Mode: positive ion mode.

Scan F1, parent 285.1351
strong (>30%): 110.072 [C5H8N3+ (C10H9NO2 lost)] 120.081 [C8H10N+ (C7H7N3O2 lost)] 212.119 [C13H14N3+ (C2H3NO2 lost)] 285.133 [C15H17N4O2+ precursor]
medium (5-30%): 81.045 [C4H5N2+] 83.061 [C4H7N2+] 93.044 [C5H5N2+ (C10H12N2O2 lost)] 95.058 103.056 [C8H7+ (C7H10N4O2 lost)] 111.074 113.107 121.085 127.087 [C6H11N2O+ (C9H6N2O lost)] 129.103 130.066 [C9H8N+ (C6H9N3O2 lost)] 141.102 [C7H13N2O+ (C8H4N2O lost)] 152.062 166.060 [C7H8N3O2+ (C8H9N lost)] 195.095 213.120 229.156 257.140 [C14H17N4O+ (CO lost)] 258.148 268.109 [C15H14N3O2+ (NH3 lost)]
weak (<5%): 82.052 112.115 115.089 121.039 148.046 153.064 [C7H9N2O2+ (C8H8N2 lost)] 187.085 [C11H11N2O+ (C4H6N2O lost)] 194.083 200.999 222.105 [C14H12N3+ (CH5NO2 lost)] 223.107 240.113 [C14H14N3O+ (CH3NO lost)]
Call: Ion formula C15H17N4O2+; adduct and structure open. Likely class: Carboxylic acids and derivatives. Estimated probability 1.00. Observed at 2.0 min.
Possible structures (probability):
- CYCLO(-HIS-PHE), O=C1NC(Cc2cnc[nH]2)C(=O)NC1Cc1ccccc1 as [M+H]+, p=0.49
- Phe-his, NC(Cc1ccccc1)C(=O)NC(Cc1cnc[nH]1)C(=O)O as [M+H-H2O]+, p=0.14
- something else, p=0.37

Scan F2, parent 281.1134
strong (>30%): 120.081 [C8H10N+ (C5H7NO5 lost)]
medium (5-30%): 91.055 [C7H7+ (C6H10N2O5 lost)] 103.054 [C8H7+ (C5H10N2O5 lost)] 110.072 116.071 [C5H10NO2+ (C8H7NO3 lost)] 121.084 131.047 136.075 [C8H10NO+ (C5H7NO4 lost)] 146.063 149.023 [C8H5O3+ (C5H12N2O2 lost)]
weak (<5%): 93.071 95.060 99.951 101.071 107.049 119.050 129.100 130.065 134.073 137.077 139.052 144.082 149.057 [C4H9N2O4+ (C9H8O lost)] 166.088 [C9H12NO2+ (C4H5NO3 lost)] 175.118 179.057 181.130 185.103 189.104 192.072 197.103 199.076 217.094 218.076 223.110 235.101
Call: Ion C13H17N2O5+, likely [M+H]+ of C13H16N2O5; structure open. Likely class: Carboxylic acids and derivatives. Estimated probability 0.92. Observed at 2.0 min.
Possible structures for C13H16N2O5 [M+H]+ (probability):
- H-phe-asp-oh, NC(Cc1ccccc1)C(=O)NC(CC(=O)O)C(=O)O, p=0.23
- Asp-Phe, NC(CC(=O)O)C(=O)NC(Cc1ccccc1)C(=O)O, p=0.04
- CC(NC(=O)NC(Cc1ccccc1)C(=O)O)C(=O)O (in silico), p=0.03
- something else, p=0.70

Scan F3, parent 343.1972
strong (>30%): 116.071 [C5H10NO2+] 125.071 [C6H9N2O+] 229.155 [C11H21N2O3+ (C4H6N2O2 lost)] 239.139 [C12H19N2O3+ (C3H8N2O2 lost)] 267.134 [C13H19N2O4+ (C2H8N2O lost)] 309.145
medium (5-30%): 86.098 87.053 [C3H7N2O+] 110.024 [C5H4NO2+] 110.071 [C5H8N3+] 117.073 118.087 [C5H12NO2+] 126.053 126.090 129.103 [C6H13N2O+] 130.069 132.102 [C6H14NO2+] 144.083 150.055 [C8H8NO2+ (C7H19N3O3 lost)] 152.068 155.082 [C7H11N2O2+ (C8H16N2O3 lost)] 156.079 166.086 [C9H12NO2+ (C6H15N3O3 lost)] 171.107 178.049 [C9H8NO3+ (C6H19N3O2 lost)] 183.149 [C10H19N2O+ (C5H8N2O4 lost)] 188.069 196.068 201.124 [C9H17N2O3+ (C6H10N2O2 lost)] 220.145 [C12H18N3O+ (C3H9NO4 lost)] 230.154 240.138 263.136 [C9H19N4O5+ (C6H8 lost)] 266.147 [C13H20N3O3+ (C2H7NO2 lost)] 310.151 322.084
Call: Ion C15H27N4O5+, likely [M+H]+ of C15H26N4O5; structure open. Estimated probability 0.90. Observed at 2.1 min.

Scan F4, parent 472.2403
strong (>30%): 102.055 [C4H8NO2+] 180.114 [C9H14N3O+] 181.097 [C9H13N2O2+] 183.113 [C9H15N2O2+] 208.109 [C10H14N3O2+] 209.093 [C10H13N2O3+] 211.108 [C10H15N2O3+] 229.118 [C10H17N2O4+] 355.161 [C15H23N4O6+ (C5H11NO2 lost)] 454.231 [C20H32N5O7+ (H2O lost)]
medium (5-30%): 83.061 [C4H7N2+] 84.045 [C4H6NO+] 86.097 [C5H12N+] 110.071 [C5H8N3+] 116.071 [C5H10NO2+] 118.087 [C5H12NO2+] 129.064 129.101 [C6H13N2O+] 133.060 [C4H9N2O3+] 156.077 [C6H10N3O2+] 169.098 [C8H13N2O2+] 173.091 182.100 191.082 [C10H11N2O2+] 198.120 199.109 [C9H15N2O3+] 201.124 [C9H17N2O3+] 210.095 227.103 [C10H15N2O4+] 229.153 [C11H21N2O3+] 230.158 247.128 [C10H19N2O5+] 337.149 [C15H21N4O5+ (C5H13NO3 lost)] 338.134 344.181 455.229
Call: Ion C20H34N5O8+, likely [M+H]+ of C20H33N5O8; structure open. Estimated probability 0.97. Observed at 2.3 min.
Possible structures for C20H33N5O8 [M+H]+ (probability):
- CC(C)C(NC(=O)C(CCC(=O)O)NC(=O)C1CCCN1C(=O)C(N)CCC(N)=O)C(=O)O (in silico), p=0.13
- something else, p=0.87

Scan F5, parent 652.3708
strong (>30%): 217.120 314.173
medium (5-30%): 181.098 [C9H13N2O2+] 208.110 209.095 211.145 [C11H19N2O2+] 226.119 [C10H16N3O3+] 276.173 315.176 321.194 322.179 339.204 427.255 634.360 [C30H48N7O8+ (H2O lost)] 635.360 652.369 [C30H50N7O9+ precursor]
weak (<5%): 86.097 126.056 167.119 180.114 183.151 [C10H19N2O+] 195.115 198.126 199.110 207.101 218.123 294.182 296.162 316.177 323.179 340.206 391.237 419.232 428.258 436.257 636.362
Call: Ion C30H50N7O9+, likely [M+H]+ of C30H49N7O9; structure open. Likely class: Polypeptides. Estimated probability 0.96. Observed at 2.8 min.
Possible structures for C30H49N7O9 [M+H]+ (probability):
- CC(C)CC(NC(=O)C1CCCN1C(=O)C(N)CCC(N)=O)C(=O)N1CCCC1C(=O)N1CCCC1C(=O)NC(C(=O)O)C(C)O (in silico), p=0.16
- something else, p=0.84

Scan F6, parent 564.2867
strong (>30%): 155.082 [C7H11N2O2+] 263.140 [C14H19N2O3+]
medium (5-30%): 120.081 [C8H10N+] 127.088 [C6H11N2O+] 217.133 [C13H17N2O+] 245.123 [C9H17N4O4+] 264.143 284.142 302.152 410.205
weak (<5%): 102.055 116.072 121.085 128.089 129.102 136.077 147.075 156.085 166.086 172.115 173.127 183.114 183.150 197.131 200.141 201.126 202.125 213.126 229.156 245.166 274.151 [C10H20N5O4+] 275.161 285.144 292.139 334.146 562.263
Call: Ion C30H38N5O6+, likely [M+H]+ of C30H37N5O6; structure open. Likely class: Polypeptides. Estimated probability 0.97. Observed at 4.0 min.
Possible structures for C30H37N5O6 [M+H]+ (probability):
- NCC(=O)N1CCCC1C(=O)NC(Cc1ccccc1)C(=O)N1CCCC1C(=O)NC(Cc1ccccc1)C(=O)O (in silico), p=0.22
- something else, p=0.78

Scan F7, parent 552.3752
strong (>30%): 183.149 [C10H19N2O+] 211.144 [C11H19N2O2+] 229.155 [C11H21N2O3+]
medium (5-30%): 136.075 [C8H10NO+] 184.152 212.149 230.157 231.097 [C9H15N2O5+] 244.130 [C10H18N3O4+] 306.217 324.225 552.373 [C28H50N5O6+ precursor]
weak (<5%): 86.098 116.070 [C5H10NO2+] 129.102 155.084 183.112 195.077 197.133 213.084 213.154 217.133 230.115 231.161 245.124 255.170 263.140 269.134 325.234 326.207 337.220 342.181 342.239 418.677 421.278 439.292
Call: Ion C28H50N5O6+, likely [M+H]+ of C28H49N5O6; structure open. Estimated probability 0.94. Observed at 4.0 min.
Possible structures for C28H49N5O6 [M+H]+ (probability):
- CC(C)CC(N)C(=O)N1CCCC1C(=O)NC(CC(C)C)C(=O)N1CCCC1C(=O)NC(CC(C)C)C(=O)O, p=0.33
- CCC(C)C(N)C(=O)N1CCCC1C(=O)NC(C(=O)N1CCCC1C(=O)NC(C(=O)O)C(C)CC)C(C)CC (in silico), p=0.10
- something else, p=0.57

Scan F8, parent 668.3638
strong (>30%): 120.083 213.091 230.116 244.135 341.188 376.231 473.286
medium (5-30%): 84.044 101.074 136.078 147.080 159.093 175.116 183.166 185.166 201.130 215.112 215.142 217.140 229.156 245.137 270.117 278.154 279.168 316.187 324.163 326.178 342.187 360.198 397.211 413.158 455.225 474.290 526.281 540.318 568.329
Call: Unknown. Observed at 4.3 min.

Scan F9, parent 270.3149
strong (>30%): 158.190 [C10H24N+ (C8H16 lost)] 270.315 [C18H40N+ precursor]
medium (5-30%): 95.087 143.033 159.120 159.192 186.222 [C12H28N+ (C6H12 lost)]
weak (<5%): 81.073 83.054 95.050 100.073 113.962 113.983 118.038 121.104 132.082 133.096 135.073 141.012 146.109 149.040 150.998 155.090 156.178 160.027 167.084 169.094 173.109 186.132 188.987 195.036 195.116 205.825 217.082 254.135 267.901
Call: Ion formula C18H40N+; adduct and structure open. Likely class: Organonitrogen compounds. Estimated probability 0.90. Observed at 6.2 min.

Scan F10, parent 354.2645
strong (>30%): 137.096 [C9H13O+] 182.118 [C10H16NO2+ (C10H20O2 lost)] 200.128 [C10H18NO3+ (C10H18O lost)] 312.253 [C18H34NO3+ (C2H2O lost)]
medium (5-30%): 93.069 [C7H9+] 99.067 100.038 [C4H6NO2+] 109.098 110.056 119.087 [C9H11+] 121.102 [C9H13+] 127.115 136.111 [C9H14N+] 147.083 154.125 155.127 162.013 164.106 [C10H14NO+ (C10H22O3 lost)] 165.091 [C10H13O2+ (C10H23NO2 lost)] 174.102 178.121 [C11H16NO+ (C9H20O3 lost)] 183.102 [C10H15O3+ (C10H21NO lost)] 196.134 [C11H18NO2+ (C9H18O2 lost)] 201.129 219.017 224.129 [C12H18NO3+ (C8H18O lost)] 225.132 242.138 [C12H20NO4+ (C8H16 lost)] 243.145 249.188 [C16H25O2+ (C4H11NO2 lost)] 271.103 281.234 283.164 294.243 [C18H32NO2+ (C2H4O2 lost)] 307.072 313.257
Call: Ion formula C20H36NO4+; adduct and structure open. Estimated probability 1.00. Observed at 6.7 min.

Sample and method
Source given for the study: environmental samples
MS platform: maXis
Preparation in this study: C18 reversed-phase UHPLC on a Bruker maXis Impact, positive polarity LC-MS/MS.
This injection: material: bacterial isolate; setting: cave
Dataset: Cave Bacteria Metabolic Profiling
